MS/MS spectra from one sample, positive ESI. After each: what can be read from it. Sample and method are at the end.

MsmsSpectrum(SpectrumId="S1", ParentMz=243.0877, ChargeState="1+", mz=[172.0869, 174.1026, 190.0971, 198.0662, 200.0822, 216.0768, 218.0927, 243.0876], y=[27, 1, 1, 4, 5, 25, 1, 100], ion=["C10H10N3+ (C2HNO2 lost)", "", "", "C11H8N3O+ (CH3NO lost)", "C11H10N3O+ (HNCO lost)", "C11H10N3O2+ (HCN lost)", "", "C12H11N4O2+ (precursor)"])
Call: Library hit: lumichrome; C12H10N4O2; [M+H]+; Cc1cc2nc3nc(O)nc(O)c3nc2cc1C. (Pteridines and derivatives). RT = 4.9 min

MsmsSpectrum(SpectrumId="S2", ParentMz=313.2737, ChargeState="1+", mz=[55.0550, 57.0342, 57.0706, 67.0549, 69.0706, 71.0862, 81.0704, 83.0861, 85.1017, 89.0602, 95.0860, 97.1015, 103.0757, 109.1015, 123.1170, 218.8612, 257.2468, 313.2734], y=[7, 33, 100, 14, 17, 73, 22, 20, 40, 6, 36, 12, 4, 16, 6, 7, 7, 53], ion=["C4H7+", "C3H5O+", "C4H9+", "C5H7+", "C5H9+", "C5H11+", "C6H9+", "C6H11+", "C6H13+", "", "C7H11+", "C7H13+", "C5H11O2+", "C8H13+", "C9H15+", "", "", "C19H37O3+ (precursor)"])
Call: Composition C19H37O3+; not identified further. Likely class: Glycerolipids. May be an in-source fragment. RT = 10.3 min

MsmsSpectrum(SpectrumId="S3", ParentMz=219.1744, ChargeState="1+", mz=[52.9119, 69.0704, 95.0496, 107.0859, 110.9709, 119.0857, 121.1015, 133.1015, 135.1168, 161.1324, 203.1429, 219.1743], y=[2, 2, 3, 3, 2, 4, 6, 2, 3, 3, 25, 100], ion=["", "C5H9+", "C6H7O+", "C8H11+", "", "C9H11+", "C9H13+ (C6H10O lost)", "C10H13+ (C5H10O lost)", "C10H15+ (C5H8O lost)", "C12H17+ (C3H6O lost)", "C14H19O+ (CH4 lost)", "C15H23O+ (precursor)"])
Call: Composition C15H23O+; not identified further. RT = 10.5 min

MsmsSpectrum(SpectrumId="S4", ParentMz=502.2908, ChargeState="1+", mz=[57.0699, 120.9663, 195.0032, 225.1729, 253.1889, 339.2893, 342.0514, 379.2818, 441.2366, 456.6914, 459.2478], y=[4, 21, 19, 8, 5, 32, 4, 7, 22, 5, 100], ion=["", "", "C3H9NaO6P+", "", "", "C21H39O3+", "", "C21H40NaO4+", "", "", "C21H41NaO7P+ (C2H5N lost)"])
Call: Lipid LPE 18:1 (C23H46NO7P, [M+Na]+), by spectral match. Double-bond position and branching are not determined. Compound class: lysophosphatidylethanolamine. RT = 10.4 min

MsmsSpectrum(SpectrumId="S5", ParentMz=193.1588, ChargeState="1+", mz=[57.0708, 69.0707, 81.0704, 83.0498, 83.0862, 93.0704, 95.0860, 109.0652, 109.1016, 119.0855, 123.0803, 123.1167, 133.1017, 135.1173, 137.0961, 151.1124, 175.1480, 193.1588], y=[4, 6, 7, 9, 12, 4, 6, 12, 13, 6, 7, 7, 5, 5, 11, 6, 11, 100], ion=["C4H9+", "C5H9+", "C6H9+", "C5H7O+", "C6H11+", "C7H9+", "C7H11+ (C6H10O lost)", "C7H9O+ (C6H12 lost)", "C8H13+ (C5H8O lost)", "C9H11+ (C4H10O lost)", "C8H11O+ (C5H10 lost)", "C9H15+ (C4H6O lost)", "C10H13+ (C3H8O lost)", "C10H15+ (C3H6O lost)", "C9H13O+ (C4H8 lost)", "C10H15O+ (C3H6 lost)", "C13H19+ (H2O lost)", "C13H21O+ (precursor)"])
Call: Composition C13H21O+; not identified further. May be an in-source fragment. RT = 11.0 min

MsmsSpectrum(SpectrumId="S6", ParentMz=254.0594, ChargeState="1+", mz=[92.0497, 93.0579, 99.0555, 108.0448, 110.0600, 146.0715, 147.0787, 148.0877, 156.0114, 160.0863, 188.0813, 254.0588], y=[18, 24, 20, 62, 7, 7, 18, 7, 100, 10, 9, 19], ion=["C6H6N+", "C6H7N+•", "C4H7N2O+", "C6H6NO+", "C6H8NO+", "C8H8N3+", "C8H9N3+•", "C8H10N3+", "C6H6NO2S+ (C4H6N2O lost)", "C9H10N3+ (CH2O3S lost)", "C10H10N3O+ (H2O2S lost)", "C10H12N3O3S+ (precursor)"])
Call: C10H12N3O3S+; most likely C10H11N3O3S as [M+H]+. No structure assigned. Likely class: Benzene and substituted derivatives. RT = 4.8 min

MsmsSpectrum(SpectrumId="S7", ParentMz=287.1138, ChargeState="1+", mz=[74.0968, 136.0620, 157.0761, 175.0867, 184.0869, 230.0923, 257.1040, 273.0979], y=[8, 7, 10, 100, 7, 40, 6, 6], ion=["", "", "C10H9N2+", "C10H11N2O+", "C11H10N3+", "C12H12N3O2+ (C2H3NO lost)", "C13H13N4O2+ (CH2O lost)", "C13H13N4O3+ (CH2 lost)"])
Call: C14H15N4O3+; most likely C14H14N4O3 as [M+H]+. No structure assigned. Likely class: Pteridines and derivatives. RT = 4.8 min.
Chance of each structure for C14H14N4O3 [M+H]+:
10-(methoxymethyl)-7,8-dimethylbenzo[g]pteridine-2,4-dione, COCn1c2nc(=O)[nH]c(=O)c-2nc2cc(C)c(C)cc21 32%
10-(2-hydroxyethyl)-7,8-dimethylbenzo[g]pteridine-2,4-dione, Cc1cc2nc3c(=O)[nH]c(=O)nc-3n(CCO)c2cc1C 8%
COCn1c(=O)nc(O)c2nc3cc(C)c(C)cc3nc21 (in silico) 4%
Cc1cc2c(cc1C)[n+]([O-])c1c(=O)n(C)c(=O)nc-1n2C 3%
none of these 53%

MsmsSpectrum(SpectrumId="S8", ParentMz=279.2318, ChargeState="1+", mz=[55.0551, 57.0706, 67.0549, 69.0705, 79.0548, 81.0705, 83.0860, 85.1015, 93.0701, 95.0860, 107.0858, 109.1015, 113.0966, 121.1015, 123.1168, 133.1009, 135.1169, 279.2307], y=[14, 49, 77, 25, 16, 100, 16, 33, 17, 76, 21, 39, 44, 15, 20, 21, 13, 35], ion=["C4H7+", "C4H9+", "C5H7+", "C5H9+", "C6H7+", "C6H9+", "C6H11+", "C6H13+", "C7H9+", "C7H11+", "C8H11+", "C8H13+", "C7H13O+", "C9H13+", "C9H15+", "C10H13+", "C10H15+", "C18H31O2+ (precursor)"])
Call: Composition C18H31O2+; not identified further. Likely class: Fatty Acyls. RT = 8.8 min

MsmsSpectrum(SpectrumId="S9", ParentMz=263.2369, ChargeState="1+", mz=[57.0704, 67.0549, 69.0706, 79.0549, 81.0704, 83.0861, 93.0703, 95.0860, 107.0859, 109.1014, 123.1170, 133.1010, 137.1324, 147.1173, 161.1325, 163.1486, 245.2268, 263.2368], y=[16, 76, 20, 15, 100, 18, 22, 95, 14, 61, 26, 18, 12, 14, 15, 12, 21, 56], ion=["C4H9+", "C5H7+", "C5H9+", "C6H7+", "C6H9+", "C6H11+", "C7H9+", "C7H11+", "C8H11+", "C8H13+", "C9H15+", "C10H13+", "C10H17+", "C11H15+", "C12H17+", "C12H19+", "C18H29+ (H2O lost)", "C18H31O+ (precursor)"])
Call: Composition C18H31O+; not identified further. Likely class: Fatty Acyls. RT = 11.1 min

MsmsSpectrum(SpectrumId="S10", ParentMz=466.2930, ChargeState="1+", mz=[55.0549, 57.0343, 57.0705, 62.0607, 67.0550, 69.0705, 81.0705, 83.0861, 93.0706, 95.0860, 97.1016, 98.9846, 109.1015, 121.1013, 135.1167, 155.0101, 294.2799, 325.2737], y=[8, 4, 5, 25, 6, 16, 10, 12, 4, 10, 7, 4, 5, 5, 4, 8, 13, 100], ion=["C4H7+", "", "C4H9+", "C2H8NO+", "C5H7+", "C5H9+", "C6H9+", "C6H11+", "C7H9+", "C7H11+", "C7H13+", "H4O4P+", "C8H13+", "C9H13+", "", "C3H8O5P+", "C19H36NO+", "C20H37O3+"])
Call: Fragments are those of a lysophosphatidylethanolamine. Mass fits LPE 17:1, C22H44NO7P, as [M+H]+. RT = 10.2 min

MsmsSpectrum(SpectrumId="S11", ParentMz=345.2271, ChargeState="1+", mz=[55.0187, 55.0550, 73.0290, 83.0861, 91.0395, 101.0966, 155.1072], y=[3, 49, 25, 100, 12, 14, 5], ion=["", "C4H7+", "C3H5O2+", "C6H11+", "C3H7O3+", "C6H13O+", "C9H15O2+"])
Call: Composition C18H33O6+; not identified further. RT = 9.2 min

MsmsSpectrum(SpectrumId="S12", ParentMz=460.2903, ChargeState="1+", mz=[55.0550, 56.0503, 83.0857, 86.0606, 88.0762, 116.0705, 146.0812, 222.0325, 246.1700, 300.1805, 460.2903], y=[5, 4, 8, 60, 5, 3, 33, 5, 100, 97, 33], ion=["C4H7+", "", "C6H11+", "C4H8NO+", "C4H10NO+", "", "C6H12NO3+", "", "C12H24NO4+", "C15H26NO5+", "C23H42NO8+ (precursor)"])
Call: Tentative composition C23H42NO8+. RT = 5.6 min.
Chance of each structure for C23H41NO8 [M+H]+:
C=CC(=O)OCCCCCCOC(=O)CCN(CCO)CCC(=O)OCCCCCCO (in silico) 12%
none of these 88%

MsmsSpectrum(SpectrumId="S13", ParentMz=165.0910, ChargeState="1+", mz=[59.0611, 79.0546, 83.0611, 93.0704, 105.0701, 107.0604, 119.0856, 121.1014, 123.0811, 124.0870, 133.0759, 137.0602, 141.9796, 147.0806, 148.0870, 165.0911], y=[4, 5, 8, 5, 35, 7, 11, 100, 13, 5, 4, 3, 6, 8, 7, 8], ion=["", "C6H7+ (C4H6O2 lost)", "", "C7H9+ (C3H4O2 lost)", "C8H9+ (C2H4O2 lost)", "", "C9H11+ (CH2O2 lost)", "C9H13+ (CO2 lost)", "C8H11O+ (C2H2O lost)", "", "", "", "", "C10H11O+ (H2O lost)", "", "C10H13O2+ (precursor)"])
Call: Composition C10H13O2+; not identified further. Likely class: Benzene and substituted derivatives. RT = 7.0 min

MsmsSpectrum(SpectrumId="S14", ParentMz=660.4598, ChargeState="1+", mz=[55.0550, 67.0549, 69.0706, 79.0546, 81.0704, 83.0861, 93.0704, 95.0862, 97.1018, 107.0855, 109.1014, 111.1170, 121.1014, 135.1169, 191.1793, 209.1895, 237.2217, 519.4411], y=[21, 33, 38, 9, 39, 48, 18, 35, 19, 10, 24, 8, 31, 25, 9, 8, 11, 100], ion=["C4H7+", "C5H7+", "C5H9+", "C6H7+", "C6H9+", "C6H11+", "C7H9+", "C7H11+", "C7H13+", "C8H11+", "C8H13+", "C8H15+", "C9H13+", "C10H15+", "C14H23+", "C14H25O+", "C16H29O+", "C33H59O4+"])
Call: PE 30:2, C35H66NO8P, [M+H]+; phosphatidylethanolamine by its class-specific fragments. Only the total of carbons and double bonds is known. RT = 12.3 min

MsmsSpectrum(SpectrumId="S15", ParentMz=634.4442, ChargeState="1+", mz=[55.0549, 57.0706, 67.0549, 69.0705, 71.0862, 81.0704, 83.0861, 85.1017, 93.0703, 95.0860, 97.1016, 109.1015, 121.1014, 123.1169, 135.1168, 183.1744, 237.2208, 493.4249], y=[14, 44, 25, 27, 27, 35, 28, 17, 10, 48, 16, 30, 15, 11, 12, 20, 10, 100], ion=["C4H7+", "C4H9+", "C5H7+", "C5H9+", "C5H11+", "C6H9+", "C6H11+", "C6H13+", "C7H9+", "C7H11+", "C7H13+", "C8H13+", "C9H13+", "C9H15+", "C10H15+", "C12H23O+", "C16H29O+", "C31H57O4+"])
Call: Fragments are those of a phosphatidylethanolamine. Mass fits PE 28:1, C33H64NO8P, as [M+H]+. RT = 12.2 min

MsmsSpectrum(SpectrumId="S16", ParentMz=452.2770, ChargeState="1+", mz=[55.0549, 57.0342, 57.0706, 62.0607, 67.0549, 69.0705, 81.0705, 83.0861, 93.0704, 95.0860, 97.1017, 109.1014, 121.1014, 135.1171, 155.0104, 237.2215, 280.2635, 311.2578], y=[6, 4, 4, 27, 7, 15, 10, 11, 3, 9, 7, 4, 7, 5, 8, 5, 13, 100], ion=["C4H7+", "", "C4H9+", "C2H8NO+", "C5H7+", "C5H9+", "C6H9+", "C6H11+", "", "C7H11+", "C7H13+", "", "C9H13+", "C10H15+", "C3H8O5P+", "C16H29O+", "C18H34NO+", "C19H35O3+"])
Call: Level 3: LPE 16:1 | C21H42NO7P | [M+H]+. Double-bond position and branching are not determined. RT = 9.9 min

MsmsSpectrum(SpectrumId="S17", ParentMz=496.3398, ChargeState="1+", mz=[60.0815, 86.0969, 104.1074, 125.0001, 184.0733, 478.3243], y=[9, 24, 80, 10, 100, 6], ion=["C3H10N+", "C5H12N+", "C5H14NO+", "C2H6O4P+", "C5H15NO4P+", ""])
Call: Level 3: LPC 16:0 | C24H50NO7P | [M+H]+. Branching and the place of the chain on the backbone are not determined. RT = 10.3 min

MsmsSpectrum(SpectrumId="S18", ParentMz=554.4630, ChargeState="1+", mz=[55.0754, 83.0856, 89.0602, 133.0860, 177.1120, 244.9617, 303.3155, 327.1999], y=[4, 5, 100, 64, 17, 5, 9, 13], ion=["", "C6H11+", "", "", "", "", "", ""])
Call: C29H64NO8+; most likely C29H60O8 as [M+NH4]+. No structure assigned. RT = 11.1 min.
Chance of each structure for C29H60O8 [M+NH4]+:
CCCCCCCCCCCCCCCOCCOCCOCCOCCOCCOCCOCCO 24%
CCCCCCCCCCCCCC(C)OCCOCCOCCOCCOCCOCCOCCO (in silico) 6%
none of these 70%

MsmsSpectrum(SpectrumId="S19", ParentMz=402.3214, ChargeState="1+", mz=[57.0706, 58.0658, 72.0815, 100.1125, 114.1281, 143.0332, 156.1748, 174.1851, 346.2571, 402.3213], y=[6, 6, 17, 20, 19, 3, 100, 3, 6, 69], ion=["C4H9+", "C3H8N+", "C4H10N+", "C6H14N+", "C7H16N+", "", "C10H22N+", "", "", "C22H44NO5+ (precursor)"])
Call: C22H44NO5+; most likely C22H43NO5 as [M+H]+. No structure assigned. RT = 8.3 min

MsmsSpectrum(SpectrumId="S20", ParentMz=454.2927, ChargeState="1+", mz=[57.0342, 57.0706, 62.0607, 67.0549, 69.0705, 71.0862, 81.0704, 83.0861, 85.1017, 95.0860, 109.1015, 155.0104, 282.2791, 313.2734], y=[3, 20, 26, 3, 3, 17, 6, 5, 11, 9, 4, 8, 13, 100], ion=["", "C4H9+", "C2H8NO+", "", "", "C5H11+", "C6H9+", "C6H11+", "C6H13+", "C7H11+", "C8H13+", "C3H8O5P+", "C18H36NO+", "C19H37O3+"])
Call: LPE 16:0, C21H44NO7P, [M+H]+; lysophosphatidylethanolamine by its class-specific fragments. The spectrum gives chain length, not branching or attachment site. RT = 10.3 min

MsmsSpectrum(SpectrumId="S21", ParentMz=606.4130, ChargeState="1+", mz=[55.0549, 57.0706, 67.0547, 69.0705, 71.0862, 81.0704, 83.0862, 85.1018, 95.0862, 97.1016, 107.0860, 109.1014, 121.1012, 135.1168, 155.1427, 183.1748, 225.8588, 465.3936], y=[12, 48, 26, 29, 33, 38, 31, 25, 54, 15, 11, 26, 18, 13, 16, 11, 8, 100], ion=["C4H7+", "C4H9+", "C5H7+", "C5H9+", "C5H11+", "C6H9+", "C6H11+", "C6H13+", "C7H11+", "C7H13+", "C8H11+", "C8H13+", "C9H13+", "C10H15+", "C10H19O+", "C12H23O+", "", "C29H53O4+"])
Call: Fragments are those of a phosphatidylethanolamine. Mass fits PE 26:1, C31H60NO8P, as [M+H]+. Only the total of carbons and double bonds is known. RT = 11.6 min

MsmsSpectrum(SpectrumId="S22", ParentMz=480.3084, ChargeState="1+", mz=[55.0549, 57.0342, 57.0706, 62.0607, 67.0549, 69.0705, 81.0704, 83.0861, 95.0860, 97.1016, 98.9846, 109.1015, 121.1014, 135.1168, 155.0104, 265.2523, 308.2947, 339.2892], y=[9, 4, 6, 34, 9, 20, 14, 17, 18, 10, 5, 9, 6, 5, 10, 4, 17, 100], ion=["C4H7+", "", "C4H9+", "C2H8NO+", "C5H7+", "C5H9+", "C6H9+", "C6H11+", "C7H11+", "C7H13+", "H4O4P+", "C8H13+", "C9H13+", "C10H15+", "C3H8O5P+", "C18H33O+", "C20H38NO+", "C21H39O3+"])
Call: [M+H]+ of LPE 18:1, C23H46NO7P (rule-based lipid annotation). Double-bond position and branching are not determined. RT = 10.4 min

MsmsSpectrum(SpectrumId="S23", ParentMz=514.3014, ChargeState="1+", mz=[55.0550, 56.0502, 83.0861, 86.0606, 146.0813, 300.1805, 514.3013], y=[3, 3, 4, 39, 13, 100, 14], ion=["", "", "C6H11+", "C4H8NO+", "C6H12NO3+", "C15H26NO5+", "C26H44NO9+ (precursor)"])
Call: C26H44NO9+ fits the precursor and fragments; [M+H]+ of C26H43NO9. Structure not assigned. RT = 7.3 min

MsmsSpectrum(SpectrumId="S24", ParentMz=147.0805, ChargeState="1+", mz=[91.0542, 117.0701, 119.0858, 123.9645, 137.0961, 147.0805], y=[18, 8, 100, 9, 8, 47], ion=["C7H7+ (C3H4O lost)", "C9H9+ (CH2O lost)", "C9H11+ (CO lost)", "", "", "C10H11O+ (precursor)"])
Call: Composition C10H11O+; not identified further. Likely class: Benzene and substituted derivatives. RT = 11.1 min

MsmsSpectrum(SpectrumId="S25", ParentMz=346.2589, ChargeState="1+", mz=[57.0704, 58.0659, 72.0814, 73.0290, 100.1125, 114.1280, 143.0336, 156.1747, 174.1852, 290.1962, 346.2587], y=[4, 6, 15, 3, 25, 17, 4, 78, 4, 32, 100], ion=["C4H9+", "C3H8N+", "C4H10N+", "", "C6H14N+", "C7H16N+", "C6H7O4+", "C10H22N+", "C10H24NO+", "C14H28NO5+ (C4H8 lost)", "C18H36NO5+ (precursor)"])
Call: Composition C18H36NO5+; not identified further. Likely class: Carboxylic acids and derivatives. RT = 5.7 min

MsmsSpectrum(SpectrumId="S26", ParentMz=510.4366, ChargeState="1+", mz=[89.0602, 129.1262, 133.0862, 133.9365, 177.1124, 195.1239, 207.2150, 283.1747, 378.9871, 405.3198], y=[100, 5, 62, 5, 20, 6, 5, 26, 6, 5], ion=["", "", "", "", "", "C8H19O5+", "", "", "", ""])
Call: C27H60NO7+; most likely C27H56O7 as [M+NH4]+. No structure assigned. RT = 11.1 min.
Chance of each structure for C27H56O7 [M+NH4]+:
CCCCCCCCCCCCCCCOCCOCCOCCOCCOCCOCCO 36%
CCCCCCCCCCCCCC(C)OCCOCCOCCOCCOCCOCCO (in silico) 7%
none of these 57%

MsmsSpectrum(SpectrumId="S27", ParentMz=476.2751, ChargeState="1+", mz=[57.0704, 71.0862, 120.9665, 176.9926, 195.0023, 313.2736, 353.2666, 415.2197, 433.1689, 433.2320], y=[7, 6, 23, 5, 14, 36, 6, 20, 8, 100], ion=["", "", "", "C3H7NaO5P+", "C3H9NaO6P+", "C19H37O3+", "C19H38NaO4+", "", "", ""])
Call: [M+Na]+ of LPE 16:0, C21H44NO7P; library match, given at the level the spectrum supports. Branching and the place of the chain on the backbone are not determined. Belongs to lysophosphatidylethanolamine. RT = 10.3 min

MsmsSpectrum(SpectrumId="S28", ParentMz=228.1959, ChargeState="1+", mz=[55.0549, 57.0704, 67.0548, 69.0705, 72.0450, 81.0704, 83.0860, 93.0704, 95.0860, 97.1013, 102.0917, 109.1016, 116.1073, 119.0858, 133.1014, 147.1167, 175.1483, 193.1581], y=[32, 18, 35, 28, 13, 51, 48, 13, 100, 26, 12, 53, 11, 11, 13, 10, 39, 12], ion=["C4H7+", "C4H9+", "C5H7+", "C5H9+", "C3H6NO+", "C6H9+", "C6H11+", "C7H9+", "C7H11+", "C7H13+", "C5H12NO+", "C8H13+", "C6H14NO+", "C9H11+", "C10H13+ (C3H13NO2 lost)", "C11H15+ (C2H11NO2 lost)", "C13H19+ (2 H2O + NH3 lost)", "C13H21O+ (H2O + NH3 lost)"])
Call: Composition C13H26NO2+; not identified further. RT = 8.0 min

MsmsSpectrum(SpectrumId="S29", ParentMz=398.2302, ChargeState="1+", mz=[57.0705, 62.0608, 68.9542, 71.0861, 81.0703, 85.1017, 95.0863, 97.1017, 98.9850, 109.1016, 119.0286, 155.0103, 165.8403, 183.1746, 191.9550, 226.2162, 257.2112, 347.8021], y=[19, 21, 4, 6, 4, 6, 8, 4, 5, 6, 4, 8, 4, 4, 4, 8, 100, 4], ion=["C4H9+", "C2H8NO+", "", "C5H11+", "", "C6H13+", "C7H11+", "C7H13+", "H4O4P+", "C8H13+", "", "C3H8O5P+", "", "C12H23O+", "", "C14H28NO+", "C15H29O3+", ""])
Call: lysophosphatidylethanolamine; LPE 12:0; C17H36NO7P; [M+H]+. RT = 8.5 min

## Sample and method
Source: Escherichia coli
Mass spectrometer: Q Exactive HF
Preparation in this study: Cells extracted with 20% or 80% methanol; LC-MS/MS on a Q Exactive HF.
Study design: Native and non-targeted metabolomics of cell extracts from Synechococcus elongatus PCC 7942 and Escherichia coli, wild type versus a deletion of the cutA gene, extracted with 20% or 80% methanol. Media (BG11, LB) are included as controls.
This injection: extract: 80% methanol; genotype: wild type
Data set: Native metabolomics with CutA (E.coli) and cell extracts
Accession: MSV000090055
